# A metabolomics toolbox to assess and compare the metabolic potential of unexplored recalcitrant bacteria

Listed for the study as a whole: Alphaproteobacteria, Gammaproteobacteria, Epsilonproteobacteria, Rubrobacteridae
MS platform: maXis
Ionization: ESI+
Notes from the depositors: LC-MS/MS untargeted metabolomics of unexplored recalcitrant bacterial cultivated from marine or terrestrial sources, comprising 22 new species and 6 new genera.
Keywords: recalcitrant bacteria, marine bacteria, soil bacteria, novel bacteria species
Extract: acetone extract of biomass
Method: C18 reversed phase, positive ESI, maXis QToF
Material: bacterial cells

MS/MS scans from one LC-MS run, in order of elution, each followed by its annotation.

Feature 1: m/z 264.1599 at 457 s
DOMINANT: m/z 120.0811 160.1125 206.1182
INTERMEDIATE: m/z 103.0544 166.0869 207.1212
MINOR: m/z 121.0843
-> C15H22NO3+; most likely C15H21NO3 as [M+H]+. No structure assigned.
Peak assignments: 206.1182 C12H16NO2+ loss of C3H6O | 166.0869 C9H12NO2+ loss of C6H10O | 160.1125 C11H14N+ loss of C4H8O3 | 120.0811 C8H10N+ loss of C7H12O3 | 103.0544 C8H7+ loss of C7H15NO3
Structure candidates for C15H21NO3 [M+H]+, most likely first: 0.11 CC(=O)CC(C)(C)NC(Cc1ccccc1)C(=O)O (in silico) | 0.89 something else

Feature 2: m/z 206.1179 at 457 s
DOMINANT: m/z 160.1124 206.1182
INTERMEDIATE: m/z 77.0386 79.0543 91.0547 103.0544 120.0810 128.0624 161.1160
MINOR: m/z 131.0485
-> Composition C12H16NO2+; not identified further. Likely class: Carboxylic acids and derivatives.
Peak assignments: 206.1182 precursor | 160.1124 C11H14N+ loss of CH2O2 | 131.0485 C9H7O+ loss of C3H9NO | 120.0810 C8H10N+ loss of C4H6O2 | 103.0544 C8H7+ loss of C4H9NO2 | 91.0547 C7H7+ loss of C5H9NO2 | 79.0543 C6H7+ loss of C6H9NO2 | 77.0386 C6H5+ loss of C6H11NO2

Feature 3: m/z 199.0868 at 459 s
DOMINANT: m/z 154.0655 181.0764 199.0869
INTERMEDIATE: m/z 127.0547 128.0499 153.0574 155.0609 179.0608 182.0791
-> C12H11N2O+; most likely C12H10N2O as [M+H]+. No structure assigned.
Peak assignments: 199.0869 precursor | 181.0764 C12H9N2+ loss of H2O | 155.0609 C10H7N2+ loss of C2H4O | 154.0655 C11H8N+ loss of CH3NO | 128.0499 C9H6N+ loss of C3H5NO | 127.0547 C10H7+ loss of C2H4N2O
Structure candidates for C12H10N2O [M+H]+, most likely first: 0.19 OCc1nccc2c1[nH]c1ccccc12 | 0.12 9H-pyrido[3,4-b]indol-3-ylmethanol, OCc1cc2c(cn1)[nH]c1ccccc12 | 0.69 something else

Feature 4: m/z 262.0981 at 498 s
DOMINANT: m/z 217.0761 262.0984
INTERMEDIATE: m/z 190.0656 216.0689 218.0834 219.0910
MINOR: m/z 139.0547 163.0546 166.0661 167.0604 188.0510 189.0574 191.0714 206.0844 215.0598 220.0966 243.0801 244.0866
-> C16H12N3O+; most likely C16H11N3O as [M+H]+. No structure assigned.
Peak assignments: 262.0984 precursor | 244.0866 C16H10N3+ loss of H2O | 219.0910 C15H11N2+ loss of HNCO | 218.0834 C15H10N2+• | 217.0761 C15H9N2+ loss of CH3NO | 216.0689 C15H8N2+• | 190.0656 C14H8N+ loss of C2H4N2O | 167.0604 C11H7N2+ loss of C5H5NO | 166.0661 C12H8N+ loss of C4H4N2O | 163.0546 C13H7+ loss of C3H5N3O | 139.0547 C11H7+ loss of C5H5N3O
Structure candidates for C16H11N3O [M+H]+, most likely first: 0.25 10H-indolo[3,2-b]quinoline-11-carboxamide, NC(=O)c1c2ccccc2nc2c1[nH]c1ccccc12 | 0.75 something else

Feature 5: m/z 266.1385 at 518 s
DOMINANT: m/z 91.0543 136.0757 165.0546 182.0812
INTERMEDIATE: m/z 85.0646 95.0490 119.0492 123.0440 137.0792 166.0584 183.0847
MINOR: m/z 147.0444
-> Composition C14H20NO4+; not identified further. Likely class: Carboxylic acids and derivatives.
Peak assignments: 182.0812 C9H12NO3+ loss of C5H8O | 165.0546 C9H9O3+ loss of C5H11NO | 147.0444 C9H7O2+ loss of C5H13NO2 | 136.0757 C8H10NO+ loss of C6H10O3 | 123.0440 C7H7O2+ loss of C7H13NO2 | 119.0492 C8H7O+ loss of C6H13NO3 | 95.0490 C6H7O+ loss of C8H13NO3 | 91.0543 C7H7+ loss of C7H13NO4 | 85.0646 C5H9O+ loss of C9H11NO3

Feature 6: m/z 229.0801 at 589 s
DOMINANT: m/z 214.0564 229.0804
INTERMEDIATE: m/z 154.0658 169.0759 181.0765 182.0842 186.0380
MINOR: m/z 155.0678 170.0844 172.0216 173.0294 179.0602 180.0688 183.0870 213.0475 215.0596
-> C13H13N2S+; most likely C13H12N2S as [M+H]+. No structure assigned.
Peak assignments: 229.0804 precursor | 214.0564 C12H10N2S+• | 213.0475 C12H9N2S+ loss of CH4 | 186.0380 C11H8NS+ loss of C2H5N | 182.0842 C12H10N2+• | 181.0765 C12H9N2+ loss of CH4S | 179.0602 C12H7N2+ loss of CH6S | 173.0294 C10H7NS+• | 172.0216 C10H6NS+ loss of C3H7N | 170.0844 C11H10N2+• | 169.0759 C11H9N2+ loss of C2H4S | 154.0658 C11H8N+ loss of C2H5NS
Structure candidates for C13H12N2S [M+H]+, most likely first: 0.41 1-methyl-4-methylthio-beta-carboline, CSc1cnc(C)c2[nH]c3ccccc3c12 | 0.03 CSc1ccc2c(c1)[nH]c1c(C)nccc12 (in silico) | 0.03 CSc1cc2c([nH]c3ccccc32)c(C)n1 (in silico) | 0.53 something else

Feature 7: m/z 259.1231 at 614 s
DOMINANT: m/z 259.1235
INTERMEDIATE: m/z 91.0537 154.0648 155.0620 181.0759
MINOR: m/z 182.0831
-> C18H15N2+; most likely C18H14N2 as [M+H]+. No structure assigned.
Peak assignments: 259.1235 precursor | 182.0831 C12H10N2+• | 181.0759 C12H9N2+ loss of C6H6 | 154.0648 C11H8N+ loss of C7H7N | 91.0537 C7H7+ loss of C11H8N2
Structure candidates for C18H14N2 [M+H]+, most likely first: 0.25 1-benzyl-9H-pyrido[3,4-b]indole, c1ccc(Cc2nccc3c2[nH]c2ccccc23)cc1 | 0.08 Marinoquinoline C, c1ccc(Cc2nc3ccccc3c3cc[nH]c23)cc1 | 0.67 something else

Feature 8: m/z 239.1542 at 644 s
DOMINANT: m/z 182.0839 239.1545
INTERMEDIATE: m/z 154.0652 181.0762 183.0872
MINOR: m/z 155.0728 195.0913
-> Composition C16H19N2+; not identified further.
Peak assignments: 239.1545 precursor | 195.0913 C13H11N2+ loss of C3H8 | 182.0839 C12H10N2+• | 181.0762 C12H9N2+ loss of C4H10 | 155.0728 C11H9N+• | 154.0652 C11H8N+ loss of C5H11N

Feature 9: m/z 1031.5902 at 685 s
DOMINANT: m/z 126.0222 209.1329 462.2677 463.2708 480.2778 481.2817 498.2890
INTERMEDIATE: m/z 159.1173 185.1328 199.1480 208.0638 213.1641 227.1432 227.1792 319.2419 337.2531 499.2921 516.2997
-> Composition C52H91N2O14S2+; not identified further. Likely class: Steroids and steroid derivatives.
Peak assignments: 227.1792 C17H23+ | 227.1432 C16H19O+ | 213.1641 C16H21+ | 208.0638 C7H14NO4S+ | 199.1480 C15H19+ | 185.1328 C14H17+ | 159.1173 C12H15+ | 126.0222 C2H8NO3S+

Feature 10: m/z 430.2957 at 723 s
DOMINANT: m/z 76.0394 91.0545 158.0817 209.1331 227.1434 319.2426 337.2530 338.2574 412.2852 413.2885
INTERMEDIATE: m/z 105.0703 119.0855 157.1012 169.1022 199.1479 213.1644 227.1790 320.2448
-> Composition C26H40NO4+; not identified further. Likely class: Steroids and steroid derivatives.
Peak assignments: 412.2852 C26H38NO3+ loss of H2O | 337.2530 C24H33O+ loss of C2H7NO3 | 319.2426 C24H31+ loss of C2H9NO4 | 227.1790 C17H23+ | 227.1434 C16H19O+ | 213.1644 C16H21+ | 209.1331 C16H17+ | 199.1479 C15H19+ | 169.1022 C13H13+ | 158.0817 C7H12NO3+ | 157.1012 C12H13+ | 119.0855 C9H11+ | 105.0703 C8H9+ | 91.0545 C7H7+ | 76.0394 C2H6NO2+

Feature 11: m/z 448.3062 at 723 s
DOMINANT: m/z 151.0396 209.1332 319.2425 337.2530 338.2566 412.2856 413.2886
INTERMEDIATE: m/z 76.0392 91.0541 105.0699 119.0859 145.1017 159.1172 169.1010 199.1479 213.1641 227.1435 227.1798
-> Composition C26H42NO5+; not identified further.
Peak assignments: 412.2856 C26H38NO3+ loss of 2 H2O | 337.2530 C24H33O+ loss of C2H9NO4 | 319.2425 C24H31+ loss of C2H11NO5 | 227.1798 C17H23+ | 227.1435 C16H19O+ | 213.1641 C16H21+ | 209.1332 C16H17+ | 199.1479 C15H19+ | 169.1010 C13H13+ | 159.1172 C12H15+ | 151.0396 C8H7O3+ | 145.1017 C11H13+ | 119.0859 C9H11+ | 105.0699 C8H9+ | 91.0541 C7H7+ | 76.0392 C2H6NO2+

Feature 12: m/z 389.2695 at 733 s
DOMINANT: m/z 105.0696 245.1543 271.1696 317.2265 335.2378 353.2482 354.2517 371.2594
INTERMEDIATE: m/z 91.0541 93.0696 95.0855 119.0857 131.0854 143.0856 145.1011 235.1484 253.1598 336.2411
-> Composition C24H37O4+; not identified further. Likely class: Steroids and steroid derivatives.
Peak assignments: 371.2594 C24H35O3+ loss of H2O | 353.2482 C24H33O2+ loss of 2 H2O | 335.2378 C24H31O+ loss of 3 H2O | 317.2265 C24H29+ loss of H8O4 | 271.1696 C18H23O2+ loss of C6H14O2 | 245.1543 C16H21O2+ loss of C8H16O2 | 145.1011 C11H13+ | 143.0856 C11H11+ | 131.0854 C10H11+ | 119.0857 C9H11+ | 105.0696 C8H9+ | 95.0855 C7H11+ | 93.0696 C7H9+ | 91.0541 C7H7+

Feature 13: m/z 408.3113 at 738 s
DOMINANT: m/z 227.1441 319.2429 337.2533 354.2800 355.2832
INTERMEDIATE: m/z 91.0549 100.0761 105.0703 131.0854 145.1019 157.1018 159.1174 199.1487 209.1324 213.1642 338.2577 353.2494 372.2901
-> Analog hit: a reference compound | CC(C)CNC(=O)CCC(C)C1CCC2C3C(O)CC4CC(O)CCC4(C)C3CC(O)C12C | [M+H]+ | delta -56.0626 | -C4H8. That gives C24H41NO4 ([M+H]+). Treat the relationship as a lead only.
Peak assignments: 372.2901 C24H38NO2+ loss of 2 H2O | 354.2800 C24H36NO+ loss of 3 H2O | 337.2533 C24H33O+ loss of H9NO3 | 319.2429 C24H31+ loss of H11NO4 | 213.1642 C16H21+ loss of C8H21NO4 | 209.1324 C16H17+ loss of C8H25NO4 | 199.1487 C15H19+ | 159.1174 C12H15+ | 157.1018 C12H13+ | 145.1019 C11H13+ | 131.0854 C10H11+ | 105.0703 C8H9+ | 100.0761 C5H10NO+ | 91.0549 C7H7+

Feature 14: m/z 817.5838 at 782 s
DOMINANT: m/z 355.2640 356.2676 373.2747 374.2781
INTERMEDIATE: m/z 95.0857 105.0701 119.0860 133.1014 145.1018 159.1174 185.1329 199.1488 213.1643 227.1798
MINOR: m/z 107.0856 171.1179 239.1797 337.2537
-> Composition C48H81O10+; not identified further.
Peak assignments: 373.2747 C24H37O3+ | 355.2640 C24H35O2+ | 337.2537 C24H33O+ | 239.1797 C18H23+ | 227.1798 C17H23+ | 213.1643 C16H21+ | 199.1488 C15H19+ | 185.1329 C14H17+ | 171.1179 C13H15+ | 159.1174 C12H15+ | 145.1018 C11H13+ | 133.1014 C10H13+ | 119.0860 C9H11+ | 107.0856 C8H11+ | 105.0701 C8H9+ | 95.0857 C7H11+
Structure candidates for C24H40O5 [2M+H]+, most likely first: 0.30 cholic acid, CC(CCC(=O)O)C1CCC2C3C(O)CC4CC(O)CCC4(C)C3CC(O)C12C | 0.70 something else

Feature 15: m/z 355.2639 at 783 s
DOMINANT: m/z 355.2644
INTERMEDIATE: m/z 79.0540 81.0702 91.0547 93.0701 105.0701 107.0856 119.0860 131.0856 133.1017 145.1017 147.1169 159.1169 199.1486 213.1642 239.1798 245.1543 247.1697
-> Composition C24H35O2+; not identified further. Likely class: Steroids and steroid derivatives.
Peak assignments: 355.2644 precursor | 247.1697 C16H23O2+ loss of C8H12 | 245.1543 C16H21O2+ loss of C8H14 | 239.1798 C18H23+ loss of C6H12O2 | 213.1642 C16H21+ loss of C8H14O2 | 199.1486 C15H19+ loss of C9H16O2 | 159.1169 C12H15+ loss of C12H20O2 | 147.1169 C11H15+ | 145.1017 C11H13+ | 133.1017 C10H13+ | 131.0856 C10H11+ | 119.0860 C9H11+ | 107.0856 C8H11+ | 105.0701 C8H9+ | 93.0701 C7H9+ | 91.0547 C7H7+ | 81.0702 C6H9+ | 79.0540 C6H7+

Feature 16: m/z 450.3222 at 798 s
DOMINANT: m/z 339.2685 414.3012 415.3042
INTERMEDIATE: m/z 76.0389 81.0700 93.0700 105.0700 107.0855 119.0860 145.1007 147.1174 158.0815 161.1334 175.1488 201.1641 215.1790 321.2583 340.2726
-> Formula C26H43NO5, ion [M+H]+. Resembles Glycoursodeoxycholic acid (CC(CCC(=O)NCC(=O)O)C1CCC2C3C(O)CC4CC(O)CCC4(C)C3CCC12C) but not peak for peak; possibly an isomer. Could also be glycodeoxycholic acid (CC(CCC(=O)NCC(=O)O)C1CCC2C3CCC4CC(O)CCC4(C)C3CC(O)C12C). Compound class: Lipids and lipid-like molecules > Steroids and steroid derivatives.
Peak assignments: 414.3012 C26H40NO3+ loss of 2 H2O | 339.2685 C24H35O+ loss of C2H9NO4 | 321.2583 C24H33+ loss of C2H11NO5 | 215.1790 C16H23+ | 201.1641 C15H21+ | 175.1488 C13H19+ | 161.1334 C12H17+ | 158.0815 C7H12NO3+ | 147.1174 C11H15+ | 145.1007 C11H13+ | 119.0860 C9H11+ | 107.0855 C8H11+ | 105.0700 C8H9+ | 93.0700 C7H9+ | 81.0700 C6H9+ | 76.0389 C2H6NO2+

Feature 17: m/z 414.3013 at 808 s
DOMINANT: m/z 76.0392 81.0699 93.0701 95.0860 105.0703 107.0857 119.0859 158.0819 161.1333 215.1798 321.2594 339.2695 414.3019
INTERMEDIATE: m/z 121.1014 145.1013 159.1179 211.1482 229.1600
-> Composition C26H40NO3+; not identified further.
Peak assignments: 414.3019 precursor | 339.2695 C24H35O+ loss of C2H5NO2 | 321.2594 C24H33+ loss of C2H7NO3 | 229.1600 C16H21O+ loss of C10H19NO2 | 215.1798 C16H23+ loss of C10H17NO3 | 211.1482 C16H19+ | 161.1333 C12H17+ | 159.1179 C12H15+ | 158.0819 C7H12NO3+ | 145.1013 C11H13+ | 121.1014 C9H13+ | 119.0859 C9H11+ | 107.0857 C8H11+ | 105.0703 C8H9+ | 95.0860 C7H11+ | 93.0701 C7H9+ | 81.0699 C6H9+ | 76.0392 C2H6NO2+

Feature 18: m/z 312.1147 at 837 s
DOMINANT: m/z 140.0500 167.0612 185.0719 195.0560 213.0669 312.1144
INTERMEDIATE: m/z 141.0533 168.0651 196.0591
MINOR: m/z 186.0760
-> C20H14N3O+; most likely C20H13N3O as [M+H]+. No structure assigned.
Peak assignments: 312.1144 precursor | 195.0560 C12H7N2O+ loss of C8H7N | 185.0719 C11H9N2O+ loss of C9H5N | 167.0612 C11H7N2+ loss of C9H7NO | 140.0500 C10H6N+ loss of C10H8N2O
Structure candidates for C20H13N3O [M+H]+, most likely first: 0.50 (1H-Indol-3-yl)(9H-pyrido[3,4-b]indol-1-yl)methanone, O=C(c1c[nH]c2ccccc12)c1nccc2c1[nH]c1ccccc12 | 0.12 Marinoquinoline F, O=C(c1c[nH]c2ccccc12)c1nc2ccccc2c2cc[nH]c12 | 0.38 something else

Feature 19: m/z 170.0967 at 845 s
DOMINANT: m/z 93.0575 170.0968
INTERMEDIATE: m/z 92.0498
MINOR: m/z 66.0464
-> Composition C12H12N+; not identified further.
Peak assignments: 170.0968 precursor | 93.0575 C6H7N+• | 92.0498 C6H6N+ loss of C6H6

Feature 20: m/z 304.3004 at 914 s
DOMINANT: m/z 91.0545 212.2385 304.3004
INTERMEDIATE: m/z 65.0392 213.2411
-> Benzododecinium, CCCCCCCCCCCC[N+](C)(C)Cc1ccccc1 or a close isomer (C21H38N, [M]+). Likely class: Benzene and substituted derivatives.
Peak assignments: 304.3004 precursor | 212.2385 C14H30N+ loss of C7H8 | 91.0545 C7H7+ | 65.0392 C5H5+
Structure candidates for C21H38N [M]+, most likely first: 0.96 Benzododecinium, CCCCCCCCCCCC[N+](C)(C)Cc1ccccc1 | 0.04 something else

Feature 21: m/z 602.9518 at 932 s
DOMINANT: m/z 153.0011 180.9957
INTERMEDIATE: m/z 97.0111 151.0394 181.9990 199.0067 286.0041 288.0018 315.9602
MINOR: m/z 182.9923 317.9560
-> No confident match or formula.

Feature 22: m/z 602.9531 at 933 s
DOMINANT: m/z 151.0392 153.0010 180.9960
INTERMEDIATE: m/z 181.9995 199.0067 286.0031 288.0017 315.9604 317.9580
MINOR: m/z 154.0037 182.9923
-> Unassigned.

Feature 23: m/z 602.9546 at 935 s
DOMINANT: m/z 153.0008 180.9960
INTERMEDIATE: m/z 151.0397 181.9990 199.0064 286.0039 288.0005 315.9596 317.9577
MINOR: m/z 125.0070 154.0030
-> Unknown.

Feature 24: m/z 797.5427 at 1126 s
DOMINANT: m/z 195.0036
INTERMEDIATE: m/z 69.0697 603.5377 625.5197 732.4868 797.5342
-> Unknown.

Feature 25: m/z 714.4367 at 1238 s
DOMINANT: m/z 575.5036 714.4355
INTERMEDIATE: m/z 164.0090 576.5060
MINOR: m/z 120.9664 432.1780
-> Not annotated.

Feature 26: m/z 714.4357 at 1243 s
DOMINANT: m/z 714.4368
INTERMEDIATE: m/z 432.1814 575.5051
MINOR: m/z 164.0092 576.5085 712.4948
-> Unassigned.

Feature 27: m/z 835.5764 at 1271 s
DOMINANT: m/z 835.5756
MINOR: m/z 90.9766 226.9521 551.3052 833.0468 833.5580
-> No confident match or formula.

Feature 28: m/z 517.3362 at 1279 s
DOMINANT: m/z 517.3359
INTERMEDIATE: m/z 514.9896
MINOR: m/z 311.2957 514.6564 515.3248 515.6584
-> Not annotated.

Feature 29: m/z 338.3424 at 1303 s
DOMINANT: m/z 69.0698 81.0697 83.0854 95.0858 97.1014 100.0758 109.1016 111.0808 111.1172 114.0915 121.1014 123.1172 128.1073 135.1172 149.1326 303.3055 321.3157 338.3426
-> Composition C22H44NO+; not identified further. Likely class: Fatty Acyls.
Peak assignments: 338.3426 precursor | 321.3157 C22H41O+ loss of NH3 | 303.3055 C22H39+ loss of H2O + NH3 | 149.1326 C11H17+ loss of C11H27NO | 135.1172 C10H15+ | 128.1073 C7H14NO+ | 123.1172 C9H15+ | 121.1014 C9H13+ | 114.0915 C6H12NO+ | 111.1172 C8H15+ | 111.0808 C7H11O+ | 109.1016 C8H13+ | 100.0758 C5H10NO+ | 97.1014 C7H13+ | 95.0858 C7H11+ | 83.0854 C6H11+ | 81.0697 C6H9+ | 69.0698 C5H9+

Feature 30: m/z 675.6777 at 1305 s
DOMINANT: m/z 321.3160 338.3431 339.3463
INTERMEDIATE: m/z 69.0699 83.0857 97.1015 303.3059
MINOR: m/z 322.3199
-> Composition C44H87N2O2+; not identified further. Likely class: Fatty Acyls.
Peak assignments: 338.3431 C22H44NO+ | 321.3160 C22H41O+ | 303.3059 C22H39+ | 97.1015 C7H13+ | 83.0857 C6H11+ | 69.0699 C5H9+

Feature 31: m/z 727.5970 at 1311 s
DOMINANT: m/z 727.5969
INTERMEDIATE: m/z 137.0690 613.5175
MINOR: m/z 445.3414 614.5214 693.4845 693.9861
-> C43H80N2NaO5+; most likely C43H80N2O5 as [M+Na]+. No structure assigned. Another ion of the same compound would help confirm this.
Peak assignments: 727.5969 precursor | 137.0690 C5H10N2NaO+
